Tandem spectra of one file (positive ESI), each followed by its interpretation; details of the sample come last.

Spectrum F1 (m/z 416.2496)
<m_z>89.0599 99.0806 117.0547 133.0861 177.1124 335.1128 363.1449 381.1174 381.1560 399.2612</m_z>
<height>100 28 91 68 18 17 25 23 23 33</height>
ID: Ion C17H38NO10+, likely [M+NH4]+ of C17H34O10; structure open. Estimated probability 0.93. tR 266 s.
Candidates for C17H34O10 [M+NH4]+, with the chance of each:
0.10 O=C(O)CCOCCOCCOCCOCCOCCOCCOCCO
0.09 COC(=O)COCCOCCOCCOCCOCCOCCOCCO
0.81 something else
Assigned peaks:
177.1124 = C8H17O4+
133.0861 = C6H13O3+
117.0547 = C5H9O3+
99.0806 = C6H11O+
89.0599 = C4H9O2+

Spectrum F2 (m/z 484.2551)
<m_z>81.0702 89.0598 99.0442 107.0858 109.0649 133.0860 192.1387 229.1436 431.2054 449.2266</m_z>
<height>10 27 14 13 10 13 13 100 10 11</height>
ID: Ion C24H38NO9+, likely [M+NH4]+ of C24H34O9; structure open. Estimated probability 0.96. tR 479 s.
Assigned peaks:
431.2054 = C24H31O7+
229.1436 = C12H21O4+
192.1387 = C12H18NO+
133.0860 = C6H13O3+
109.0649 = C7H9O+
107.0858 = C8H11+
99.0442 = C5H7O2+
89.0598 = C4H9O2+
81.0702 = C6H9+

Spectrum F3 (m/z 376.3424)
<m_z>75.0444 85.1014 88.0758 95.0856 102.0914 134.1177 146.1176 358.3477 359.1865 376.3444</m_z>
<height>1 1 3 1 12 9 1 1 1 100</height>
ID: Ion C21H46NO4+, likely [M]+ of C21H46NO4; structure open. Estimated probability 0.95. tR 578 s.
Candidates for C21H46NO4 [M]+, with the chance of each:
0.07 CCCCCCCCCCCCOCC(O)C[N+](C)(CCO)CCCO (in silico)
0.05 CCCCCCCCCCCCOCC(O)C[N+](CC)(CCO)CCO
0.88 something else
Assigned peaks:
376.3444 = C21H46NO4+ precursor
146.1176 = C7H16NO2+
134.1177 = C6H16NO2+
102.0914 = C5H12NO+
95.0856 = C7H11+
88.0758 = C4H10NO+
85.1014 = C6H13+
75.0444 = C3H7O2+

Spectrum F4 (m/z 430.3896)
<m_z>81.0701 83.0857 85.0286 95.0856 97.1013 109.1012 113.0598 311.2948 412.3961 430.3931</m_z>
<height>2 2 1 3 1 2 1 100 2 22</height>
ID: Composition C25H52NO4+; not identified further. Class: Fatty Acyls. Estimated probability 0.93. tR 625 s.
Assigned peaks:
430.3931 = C25H52NO4+ precursor
311.2948 = C20H39O2+

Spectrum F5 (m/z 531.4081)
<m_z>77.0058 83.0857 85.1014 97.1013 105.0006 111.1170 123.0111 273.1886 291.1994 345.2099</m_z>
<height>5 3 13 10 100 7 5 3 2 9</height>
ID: Ion C30H59O5S+, likely [M+H]+ of C30H58O5S; structure open. Class: Carboxylic acids and derivatives. Estimated probability 0.98. tR 693 s.
Candidates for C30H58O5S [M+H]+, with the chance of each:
0.30 Didodecyl 3,3'-sulphinylbispropionate, CCCCCCCCCCCCOC(=O)CC[S+]([O-])CCC(=O)OCCCCCCCCCCCC
0.04 CCCCCCCCCCCCOC(=O)CCSCCC(=O)OCCCCCCC(O)CCCCC
0.03 CCCCCCCCCCCCOC(=O)CCSCC(O)C(=O)OCCCCCCCCCCCC
0.03 CCCCCCCCCCCCOC(=O)CCSCCC(=O)OCCCCCCCCCCCCO (in silico)
0.60 something else
Assigned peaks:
345.2099 = C18H33O4S+
123.0111 = C3H7O3S+
111.1170 = C8H15+
105.0006 = C3H5O2S+
97.1013 = C7H13+
85.1014 = C6H13+
77.0058 = C2H5OS+

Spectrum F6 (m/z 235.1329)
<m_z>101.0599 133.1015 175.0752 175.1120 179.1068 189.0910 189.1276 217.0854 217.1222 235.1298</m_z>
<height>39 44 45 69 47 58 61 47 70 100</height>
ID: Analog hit: artemisinin | CC1CCC2C(C)C(=O)OC3OC4(C)CCC1C32OO4 | [M+H-H2O]+ | delta -30.0106 | -CH2O. Ion formula C14H19O3+. The scaffold is a hypothesis. tR 849 s.
Assigned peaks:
217.1222 = C14H17O2+
189.1276 = C13H17O+
189.0910 = C12H13O2+
179.1068 = C11H15O2+
175.1120 = C12H15O+
133.1015 = C10H13+

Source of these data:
Source given for the study: environmental samples
Mass spectrometer: Q Exactive
Study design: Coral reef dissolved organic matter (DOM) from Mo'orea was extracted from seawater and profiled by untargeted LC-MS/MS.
Material: seawater DOM (PPL extract)
Setting: coral reef, Mo'orea
Method: Q Exactive LC-MS/MS, PPL extract
Dataset: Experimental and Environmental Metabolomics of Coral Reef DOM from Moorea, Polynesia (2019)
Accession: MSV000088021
